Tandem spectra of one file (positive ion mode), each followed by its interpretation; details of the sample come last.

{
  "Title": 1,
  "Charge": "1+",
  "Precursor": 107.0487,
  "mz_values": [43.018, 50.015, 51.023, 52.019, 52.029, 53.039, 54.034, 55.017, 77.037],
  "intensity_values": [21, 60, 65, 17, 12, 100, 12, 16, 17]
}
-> Ion formula probably C7H7O+. Confidence 0.84. It comes off at 329 s. Energy setting: 20.
Assigned peaks: m/z 55.017 C3H3O+ (loss of C4H4) | m/z 53.039 C4H5+ (loss of C3H2O) | m/z 51.023 C4H3+ (loss of C3H4O) | m/z 50.015 C4H2+• | m/z 43.018 C2H3O+ (loss of C5H4)

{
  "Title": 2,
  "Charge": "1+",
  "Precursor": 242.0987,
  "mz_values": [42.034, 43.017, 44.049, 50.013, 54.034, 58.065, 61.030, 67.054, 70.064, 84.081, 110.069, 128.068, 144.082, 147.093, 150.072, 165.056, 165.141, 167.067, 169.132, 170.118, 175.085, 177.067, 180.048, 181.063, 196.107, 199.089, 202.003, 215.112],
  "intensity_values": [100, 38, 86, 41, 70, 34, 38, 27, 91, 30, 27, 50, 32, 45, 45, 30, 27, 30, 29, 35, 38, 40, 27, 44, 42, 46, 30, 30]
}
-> Ion C9H17NNaO5+, likely [M+Na]+ of C9H17NO5; structure open. Another ion of the same compound would help confirm this. Confidence 0.93. It comes off at 330 s. Energy setting: 20.
Assigned peaks: m/z 167.067 C7H12NaO3+ (loss of C2H5NO2) | m/z 128.068 C4H11NNaO2+ | m/z 84.081 C5H10N+ | m/z 70.064 C4H8N+ | m/z 67.054 C5H7+ | m/z 58.065 C3H8N+ | m/z 54.034 C3H4N+ | m/z 44.049 C2H6N+ | m/z 43.017 C2H3O+ | m/z 42.034 C2H4N+

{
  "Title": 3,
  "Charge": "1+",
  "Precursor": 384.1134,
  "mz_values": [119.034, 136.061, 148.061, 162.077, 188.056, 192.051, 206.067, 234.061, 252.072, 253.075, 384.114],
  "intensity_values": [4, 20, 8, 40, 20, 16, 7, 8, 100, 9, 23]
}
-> [M+H]+, C14H17N5O8, O=C(O)CC(Nc1ncnc2c1ncn2C1OC(CO)C(O)C1O)C(=O)O, S-N6-succinyladenosine [level 2]. (Nucleosides, nucleotides, and analogues > Purine nucleosides). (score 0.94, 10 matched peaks). It comes off at 331 s. Energy setting: 20.
Assigned peaks: m/z 384.114 C14H18N5O8+ precursor | m/z 252.072 C9H10N5O4+ | m/z 234.061 C9H8N5O3+ | m/z 206.067 C8H8N5O2+ | m/z 192.051 C7H6N5O2+ | m/z 188.056 C8H6N5O+ | m/z 162.077 C7H8N5+ | m/z 148.061 C6H6N5+ | m/z 136.061 C5H6N5+ protonated adenine

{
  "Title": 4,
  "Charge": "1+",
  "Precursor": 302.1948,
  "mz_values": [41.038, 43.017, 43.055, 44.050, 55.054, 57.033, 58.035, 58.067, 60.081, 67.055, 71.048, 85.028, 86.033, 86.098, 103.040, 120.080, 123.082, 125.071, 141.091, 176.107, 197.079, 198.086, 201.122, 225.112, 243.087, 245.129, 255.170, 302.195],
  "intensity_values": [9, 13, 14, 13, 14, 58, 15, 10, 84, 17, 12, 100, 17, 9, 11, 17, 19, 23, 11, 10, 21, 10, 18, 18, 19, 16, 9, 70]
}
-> Fragments are those of a acylcarnitine. Mass fits CAR 8:1;O, C15H27NO5, as [M+H]+. It comes off at 332 s. Energy setting: 20.
Assigned peaks: m/z 302.195 C15H28NO5+ precursor | m/z 225.112 C12H17O4+ (loss of C3H11NO) | m/z 141.091 C8H13O2+ | m/z 120.080 C8H10N+ | m/z 85.028 C4H5O2+ | m/z 71.048 C4H7O+ | m/z 67.055 C5H7+ | m/z 60.081 C3H10N+ | m/z 57.033 C3H5O+ | m/z 55.054 C4H7+ | m/z 44.050 C2H6N+ | m/z 43.055 C3H7+ | m/z 43.017 C2H3O+ | m/z 41.038 C3H5+

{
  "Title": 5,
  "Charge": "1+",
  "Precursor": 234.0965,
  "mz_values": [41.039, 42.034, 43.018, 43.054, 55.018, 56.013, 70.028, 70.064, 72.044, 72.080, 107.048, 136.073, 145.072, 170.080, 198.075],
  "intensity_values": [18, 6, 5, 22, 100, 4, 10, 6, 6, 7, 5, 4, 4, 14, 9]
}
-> Ion C9H16NO6+, likely [M+H]+ of C9H15NO6; structure open. Class: Carboxylic acids and derivatives. Confidence 0.95. It comes off at 333 s. Energy setting: 20.
Assigned peaks: m/z 198.075 C9H12NO4+ (loss of 2 H2O) | m/z 170.080 C8H12NO3+ (loss of CH2O2 + H2O) | m/z 107.048 C7H7O+ | m/z 72.080 C4H10N+ | m/z 72.044 C3H6NO+ | m/z 70.028 C3H4NO+ | m/z 56.013 C2H2NO+ | m/z 55.018 C3H3O+ | m/z 43.054 C3H7+ | m/z 43.018 C2H3O+ | m/z 42.034 C2H4N+ | m/z 41.039 C3H5+

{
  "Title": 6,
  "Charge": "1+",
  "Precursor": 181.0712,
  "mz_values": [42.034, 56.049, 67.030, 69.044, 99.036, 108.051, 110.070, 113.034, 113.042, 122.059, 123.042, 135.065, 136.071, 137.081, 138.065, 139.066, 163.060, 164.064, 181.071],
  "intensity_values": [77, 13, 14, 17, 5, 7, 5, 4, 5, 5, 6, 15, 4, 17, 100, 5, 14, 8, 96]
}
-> Tentative: Theobromine (C7H8N4O2, [M+H]+), c12c(=O)[nH]c(=O)n(C)c1ncn2C, or a close isomer. Compound class: Organoheterocyclic compounds / Imidazopyrimidines. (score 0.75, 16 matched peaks). It comes off at 333 s. Energy setting: 20.
Assigned peaks: m/z 181.071 C7H9N4O2+ precursor | m/z 138.065 C6H8N3O+ (loss of HNCO) | m/z 137.081 C6H9N4+ (loss of CO2) | m/z 113.034 C4H5N2O2+ (loss of C3H4N2) | m/z 110.070 C5H8N3+ (loss of C2HNO2) | m/z 69.044 C3H5N2+ | m/z 67.030 C3H3N2+ | m/z 56.049 C3H6N+ | m/z 42.034 C2H4N+

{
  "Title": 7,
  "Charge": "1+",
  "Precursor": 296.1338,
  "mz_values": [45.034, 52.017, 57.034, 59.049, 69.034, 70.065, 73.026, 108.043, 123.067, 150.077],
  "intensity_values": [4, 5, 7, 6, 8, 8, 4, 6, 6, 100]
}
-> Ion C12H18N5O4+, likely [M+H]+ of C12H17N5O4; structure open. Confidence 0.97. It comes off at 334 s. Energy setting: 20.
Assigned peaks: m/z 150.077 C6H8N5+ | m/z 123.067 C5H7N4+ | m/z 108.043 C6H6NO+ | m/z 70.065 C4H8N+ | m/z 69.034 C4H5O+ | m/z 59.049 C3H7O+ | m/z 57.034 C3H5O+ | m/z 52.017 C3H2N+ | m/z 45.034 C2H5O+

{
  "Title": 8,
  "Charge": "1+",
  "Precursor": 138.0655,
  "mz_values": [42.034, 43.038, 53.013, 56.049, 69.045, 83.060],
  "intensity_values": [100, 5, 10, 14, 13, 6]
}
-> Ion C6H8N3O+, likely [M+H]+ of C6H7N3O; structure open. Confidence 0.93. It comes off at 335 s. Energy setting: 20.
Assigned peaks: m/z 83.060 C4H7N2+ (loss of C2HNO) | m/z 69.045 C3H5N2+ (loss of C3H3NO) | m/z 56.049 C3H6N+ (loss of C3H2N2O) | m/z 53.013 C2HN2+ (loss of C4H7NO) | m/z 42.034 C2H4N+ (loss of C4H4N2O)

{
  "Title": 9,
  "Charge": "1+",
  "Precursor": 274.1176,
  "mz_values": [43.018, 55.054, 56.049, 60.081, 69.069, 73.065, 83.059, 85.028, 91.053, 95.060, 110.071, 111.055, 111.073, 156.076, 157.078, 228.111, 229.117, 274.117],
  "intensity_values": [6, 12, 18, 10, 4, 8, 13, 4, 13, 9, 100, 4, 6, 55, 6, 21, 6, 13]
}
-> Level 3: C14H15N3O3 | [M+H]+ | O=C(Cc1ccccc1)NC(Cc1cnc[nH]1)C(=O)O or isomer. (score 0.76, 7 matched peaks). It comes off at 335 s. Energy setting: 20.
Assigned peaks: m/z 274.117 C14H16N3O3+ precursor | m/z 228.111 C13H14N3O+ (loss of CH2O2) | m/z 156.076 C6H10N3O2+ | m/z 110.071 C5H8N3+ | m/z 95.060 C5H7N2+ | m/z 91.053 C7H7+ | m/z 83.059 C4H7N2+

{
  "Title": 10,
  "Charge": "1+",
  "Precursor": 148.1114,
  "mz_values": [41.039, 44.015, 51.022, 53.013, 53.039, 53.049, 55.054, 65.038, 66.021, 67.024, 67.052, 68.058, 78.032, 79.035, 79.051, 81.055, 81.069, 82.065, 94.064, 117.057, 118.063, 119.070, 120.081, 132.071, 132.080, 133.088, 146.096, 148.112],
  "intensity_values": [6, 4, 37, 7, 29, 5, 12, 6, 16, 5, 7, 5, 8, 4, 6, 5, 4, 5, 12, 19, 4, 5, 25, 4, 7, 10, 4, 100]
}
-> The ion is C10H14N+. Confidence 0.96. It comes off at 335 s. Energy setting: 20.
Chance of each structure for C10H13N [M+H]+: 19% N-methyl-1,2,3,4-tetrahydroquinoline, CN1CCCc2ccccc21 | 13% 4-azapentacyclo[5.4.0.02,6.03,10.05,9]undecane, C1C2C3CC4C1C1C2NC3C41 | 9% 3,7-dimethylocta-2,4,6-trienenitrile, CC(C)=CC=CC(C)=CC#N | 59% not listed
Assigned peaks: m/z 148.112 C10H14N+ precursor | m/z 132.080 C9H10N+ (loss of CH4) | m/z 120.081 C8H10N+ (loss of C2H4) | m/z 94.064 C6H8N+ (loss of C4H6) | m/z 82.065 C5H8N+ (loss of C5H6) | m/z 81.069 C6H9+ (loss of C4H5N) | m/z 65.038 C5H5+ (loss of C5H9N) | m/z 55.054 C4H7+ (loss of C6H7N) | m/z 53.039 C4H5+ (loss of C6H9N) | m/z 51.022 C4H3+ (loss of C6H11N) | m/z 41.039 C3H5+

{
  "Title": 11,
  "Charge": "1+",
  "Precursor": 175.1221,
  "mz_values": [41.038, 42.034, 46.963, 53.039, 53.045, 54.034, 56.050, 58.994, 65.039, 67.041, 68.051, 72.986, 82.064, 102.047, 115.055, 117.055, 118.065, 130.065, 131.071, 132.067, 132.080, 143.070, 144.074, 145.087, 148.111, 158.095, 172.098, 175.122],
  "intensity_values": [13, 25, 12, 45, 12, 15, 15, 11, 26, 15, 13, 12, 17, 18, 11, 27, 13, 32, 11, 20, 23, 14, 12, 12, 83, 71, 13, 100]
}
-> Ion formula probably C11H15N2+. Confidence 0.87. It comes off at 336 s. Energy setting: 20.
Assigned peaks: m/z 175.122 C11H15N2+ precursor | m/z 158.095 C11H12N+ (loss of NH3) | m/z 148.111 C10H14N+ (loss of HCN) | m/z 132.080 C9H10N+ (loss of C2H5N) | m/z 132.067 C8H8N2+• | m/z 131.071 C9H9N+• | m/z 130.065 C9H8N+ (loss of C2H7N) | m/z 118.065 C8H8N+ (loss of C3H7N) | m/z 115.055 C9H7+ (loss of C2H8N2) | m/z 82.064 C5H8N+ (loss of C6H7N) | m/z 65.039 C5H5+ | m/z 56.050 C3H6N+ | m/z 54.034 C3H4N+ | m/z 53.039 C4H5+ | m/z 42.034 C2H4N+ | m/z 41.038 C3H5+

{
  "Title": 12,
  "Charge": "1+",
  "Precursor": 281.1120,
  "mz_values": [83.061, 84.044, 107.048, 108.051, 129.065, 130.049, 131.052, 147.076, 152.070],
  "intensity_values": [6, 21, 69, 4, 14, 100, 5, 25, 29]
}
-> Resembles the [M+H]+ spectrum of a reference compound (NC(=O)CCC(NC(=O)CCc1ccccc1)C(=O)O, m/z 279.1339); the precursor differs by +O -CH2. That gives C13H16N2O5 ([M+H]+). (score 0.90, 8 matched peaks). It comes off at 336 s. Energy setting: 20.
Assigned peaks: m/z 152.070 C8H10NO2+ | m/z 147.076 C5H11N2O3+ | m/z 130.049 C5H8NO3+ | m/z 129.065 C5H9N2O2+ | m/z 107.048 C7H7O+ | m/z 84.044 C4H6NO+ | m/z 83.061 C4H7N2+

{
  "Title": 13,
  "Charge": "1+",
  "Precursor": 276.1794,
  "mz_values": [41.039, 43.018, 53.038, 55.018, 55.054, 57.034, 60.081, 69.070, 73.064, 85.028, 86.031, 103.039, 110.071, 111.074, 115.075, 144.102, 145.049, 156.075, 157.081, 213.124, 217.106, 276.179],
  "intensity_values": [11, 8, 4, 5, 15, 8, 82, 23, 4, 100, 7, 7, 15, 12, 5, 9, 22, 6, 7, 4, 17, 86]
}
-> Fragments are those of a acylcarnitine. Mass fits CAR 6:0;O, C13H25NO5, as [M+H]+. It comes off at 339 s. Energy setting: 20.
Assigned peaks: m/z 276.179 C13H26NO5+ precursor | m/z 217.106 C10H17O5+ (loss of C3H9N) | m/z 145.049 C6H9O4+ | m/z 144.102 C7H14NO2+ | m/z 115.075 C6H11O2+ | m/z 103.039 C4H7O3+ | m/z 85.028 C4H5O2+ | m/z 73.064 C4H9O+ | m/z 69.070 C5H9+ | m/z 60.081 C3H10N+ | m/z 57.034 C3H5O+ | m/z 55.054 C4H7+ | m/z 55.018 C3H3O+ | m/z 53.038 C4H5+ | m/z 43.018 C2H3O+ | m/z 41.039 C3H5+

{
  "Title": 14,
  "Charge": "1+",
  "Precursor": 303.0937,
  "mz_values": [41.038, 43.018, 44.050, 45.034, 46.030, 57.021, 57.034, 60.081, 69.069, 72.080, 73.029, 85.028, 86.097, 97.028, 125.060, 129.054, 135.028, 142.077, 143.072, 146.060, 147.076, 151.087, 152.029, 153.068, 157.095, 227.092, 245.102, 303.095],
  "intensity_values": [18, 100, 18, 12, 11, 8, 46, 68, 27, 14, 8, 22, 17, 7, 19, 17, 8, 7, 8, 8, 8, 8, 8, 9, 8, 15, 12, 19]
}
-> Ion C13H16N2NaO5+, likely [M+Na]+ of C13H16N2O5; structure open. Class: Carboxylic acids and derivatives. Another ion of the same compound would help confirm this. Confidence 0.93. It comes off at 339 s. Energy setting: 20.
Assigned peaks: m/z 303.095 C13H16N2NaO5+ precursor | m/z 245.102 C12H16NNaO3+• | m/z 151.087 C8H11N2O+ | m/z 147.076 C5H11N2O3+ | m/z 146.060 C9H8NO+ | m/z 135.028 C4H7O5+ | m/z 129.054 C6H9O3+ | m/z 125.060 C7H9O2+ | m/z 97.028 C5H5O2+ | m/z 86.097 C5H12N+ | m/z 85.028 C4H5O2+ | m/z 73.029 C3H5O2+ | m/z 72.080 C4H10N+ | m/z 69.069 C5H9+ | m/z 60.081 C3H10N+ | m/z 57.034 C3H5O+ | m/z 45.034 C2H5O+ | m/z 44.050 C2H6N+ | m/z 43.018 C2H3O+ | m/z 41.038 C3H5+

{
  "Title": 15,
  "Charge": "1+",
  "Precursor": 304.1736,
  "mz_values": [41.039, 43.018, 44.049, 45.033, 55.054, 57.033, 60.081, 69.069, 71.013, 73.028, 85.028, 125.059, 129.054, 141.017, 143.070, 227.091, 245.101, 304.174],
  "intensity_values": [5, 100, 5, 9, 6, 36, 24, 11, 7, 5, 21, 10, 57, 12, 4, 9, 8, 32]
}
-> The ion is C14H26NO6+. Class: Fatty Acyls. Confidence 0.99. It comes off at 340 s. Energy setting: 20.
Assigned peaks: m/z 304.174 C14H26NO6+ precursor | m/z 245.101 C11H17O6+ (loss of C3H9N) | m/z 227.091 C11H15O5+ (loss of C3H11NO) | m/z 143.070 C7H11O3+ | m/z 141.017 C6H5O4+ | m/z 129.054 C6H9O3+ | m/z 125.059 C7H9O2+ | m/z 85.028 C4H5O2+ | m/z 73.028 C3H5O2+ | m/z 71.013 C3H3O2+ | m/z 69.069 C5H9+ | m/z 60.081 C3H10N+ | m/z 57.033 C3H5O+ | m/z 55.054 C4H7+ | m/z 45.033 C2H5O+ | m/z 44.049 C2H6N+ | m/z 43.018 C2H3O+ | m/z 41.039 C3H5+

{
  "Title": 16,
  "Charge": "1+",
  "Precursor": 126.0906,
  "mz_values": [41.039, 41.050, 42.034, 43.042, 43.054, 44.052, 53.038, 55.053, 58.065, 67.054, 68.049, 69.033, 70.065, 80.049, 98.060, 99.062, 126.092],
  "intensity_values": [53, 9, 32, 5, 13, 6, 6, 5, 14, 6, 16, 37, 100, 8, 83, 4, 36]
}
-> The ion is C7H12NO+. Possibly formed in the source. Confidence 0.97. It comes off at 340 s. Energy setting: 20.
Assigned peaks: m/z 126.092 C7H12NO+ precursor | m/z 98.060 C5H8NO+ (loss of C2H4) | m/z 80.049 C5H6N+ (loss of C2H6O) | m/z 70.065 C4H8N+ (loss of C3H4O) | m/z 69.033 C4H5O+ (loss of C3H7N) | m/z 68.049 C4H6N+ (loss of C3H6O) | m/z 67.054 C5H7+ (loss of C2H5NO) | m/z 58.065 C3H8N+ (loss of C4H4O) | m/z 53.038 C4H5+ (loss of C3H7NO) | m/z 43.054 C3H7+ (loss of C4H5NO) | m/z 42.034 C2H4N+ (loss of C5H8O) | m/z 41.039 C3H5+ (loss of C4H7NO)

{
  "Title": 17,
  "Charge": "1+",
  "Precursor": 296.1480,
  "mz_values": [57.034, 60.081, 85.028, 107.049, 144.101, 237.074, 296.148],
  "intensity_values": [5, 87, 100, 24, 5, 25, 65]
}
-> The ion is C15H22NO5+. Class: Fatty Acyls. Confidence 1.00. It comes off at 342 s. Energy setting: 20.
Chance of each structure for C15H21NO5 [M+H]+: 28% 4-hydroxyphenylacetoylcarnitine, C[N+](C)(C)CC(CC(=O)[O-])OC(=O)Cc1ccc(O)cc1 | 3% C[N+](C)(C)CC(CC(=O)[O-])OC(=O)Cc1cccc(O)c1 (in silico) | 69% not listed
Assigned peaks: m/z 296.148 C15H22NO5+ precursor | m/z 237.074 C12H13O5+ (loss of C3H9N) | m/z 144.101 C7H14NO2+ | m/z 107.049 C7H7O+ | m/z 85.028 C4H5O2+ | m/z 60.081 C3H10N+ | m/z 57.034 C3H5O+

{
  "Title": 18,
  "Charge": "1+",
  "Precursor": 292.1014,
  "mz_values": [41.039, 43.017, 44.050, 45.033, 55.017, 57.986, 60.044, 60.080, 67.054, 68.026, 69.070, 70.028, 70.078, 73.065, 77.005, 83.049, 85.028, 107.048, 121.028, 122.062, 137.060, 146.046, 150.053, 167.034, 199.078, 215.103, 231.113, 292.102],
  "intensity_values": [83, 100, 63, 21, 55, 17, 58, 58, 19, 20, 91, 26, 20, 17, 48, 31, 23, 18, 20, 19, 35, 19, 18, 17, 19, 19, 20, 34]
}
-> Ion formula probably C11H18NO8+. Possibly formed in the source. Confidence 0.69. It comes off at 346 s. Energy setting: 20.
Assigned peaks: m/z 292.102 C11H18NO8+ precursor | m/z 167.034 C8H7O4+ | m/z 137.060 C8H9O2+ | m/z 121.028 C7H5O2+ | m/z 107.048 C7H7O+ | m/z 85.028 C4H5O2+ | m/z 83.049 C5H7O+ | m/z 73.065 C4H9O+ | m/z 70.028 C3H4NO+ | m/z 69.070 C5H9+ | m/z 67.054 C5H7+ | m/z 60.080 C3H10N+ | m/z 60.044 C2H6NO+ | m/z 55.017 C3H3O+ | m/z 45.033 C2H5O+ | m/z 44.050 C2H6N+ | m/z 43.017 C2H3O+ | m/z 41.039 C3H5+

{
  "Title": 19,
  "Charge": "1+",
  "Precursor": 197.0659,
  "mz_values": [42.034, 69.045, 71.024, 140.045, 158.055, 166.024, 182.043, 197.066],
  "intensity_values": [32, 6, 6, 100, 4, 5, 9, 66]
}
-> The ion is C7H9N4O3+. Class: Imidazopyrimidines. Confidence 1.00. It comes off at 346 s. Energy setting: 20.
Assigned peaks: m/z 197.066 C7H9N4O3+ precursor | m/z 166.024 C6H4N3O3+ (loss of CH5N) | m/z 158.055 C5H8N3O3+ (loss of C2HN) | m/z 140.045 C5H6N3O2+ (loss of C2H3NO) | m/z 71.024 C2H3N2O+ | m/z 69.045 C3H5N2+ | m/z 42.034 C2H4N+

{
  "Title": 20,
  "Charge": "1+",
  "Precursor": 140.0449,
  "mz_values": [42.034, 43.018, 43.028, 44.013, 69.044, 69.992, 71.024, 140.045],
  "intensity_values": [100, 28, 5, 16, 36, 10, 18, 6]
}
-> The ion is C5H6N3O2+. Possibly formed in the source. Confidence 1.00. May be an in-source fragment of scan 19. It comes off at 347 s. Energy setting: 20.
Assigned peaks: m/z 140.045 C5H6N3O2+ precursor | m/z 71.024 C2H3N2O+ (loss of C3H3NO) | m/z 69.992 C2NO2+ (loss of C3H6N2) | m/z 69.044 C3H5N2+ (loss of C2HNO2) | m/z 44.013 CH2NO+ (loss of C4H4N2O) | m/z 43.018 C2H3O+ (loss of C3H3N3O) | m/z 42.034 C2H4N+ (loss of C3H2N2O2)

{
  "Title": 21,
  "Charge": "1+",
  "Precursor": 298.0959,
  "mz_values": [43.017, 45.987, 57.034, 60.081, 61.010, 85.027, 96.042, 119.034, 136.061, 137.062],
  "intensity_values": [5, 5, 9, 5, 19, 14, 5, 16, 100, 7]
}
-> [M+H]+ of C11H15N5O3S. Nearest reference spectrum 5'-methylthioadenosine, CSCC1OC(n2cnc3c(N)ncnc32)C(O)C1O; the fit is partial, so an isomer is as likely. Compound class: Nucleosides, nucleotides, and analogues > 5-deoxyribonucleosides. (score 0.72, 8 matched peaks). It comes off at 348 s. Energy setting: 20.
Assigned peaks: m/z 136.061 C5H6N5+ | m/z 119.034 C5H3N4+ | m/z 61.010 C2H5S+ | m/z 57.034 C3H5O+

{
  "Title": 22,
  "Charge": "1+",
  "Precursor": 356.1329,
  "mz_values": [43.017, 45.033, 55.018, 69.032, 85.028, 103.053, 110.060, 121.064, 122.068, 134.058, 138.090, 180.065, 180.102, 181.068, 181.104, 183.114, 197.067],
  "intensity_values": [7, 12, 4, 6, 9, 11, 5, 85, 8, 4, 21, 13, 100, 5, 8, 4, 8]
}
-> Ion C16H22NO8+, likely [M+H]+ of C16H21NO8; structure open. Class: Organooxygen compounds. Confidence 0.94. It comes off at 348 s. Energy setting: 20.
Chance of each structure for C16H21NO8 [M+H]+: 21% CC(=O)NCCc1ccc(OC2OC(C(=O)O)C(O)C(O)C2O)cc1 (in silico) | 79% not listed
Assigned peaks: m/z 180.102 C10H14NO2+ | m/z 180.065 C9H10NO3+ | m/z 138.090 C8H12NO+ | m/z 121.064 C8H9O+ | m/z 110.060 C6H8NO+ | m/z 103.053 C8H7+ | m/z 85.028 C4H5O2+ | m/z 69.032 C4H5O+ | m/z 55.018 C3H3O+ | m/z 45.033 C2H5O+ | m/z 43.017 C2H3O+

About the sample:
Organism: Homo sapiens
Instrument: Bruker TIMS tof MS
Run details: material: urine; extract: FASP residue (concentrate); chromatography: Reversed phase; Bruker Intensity Solo 1.8 C18-2 (2.1 × 100 mm 1.8 μm 90 Å)
Project: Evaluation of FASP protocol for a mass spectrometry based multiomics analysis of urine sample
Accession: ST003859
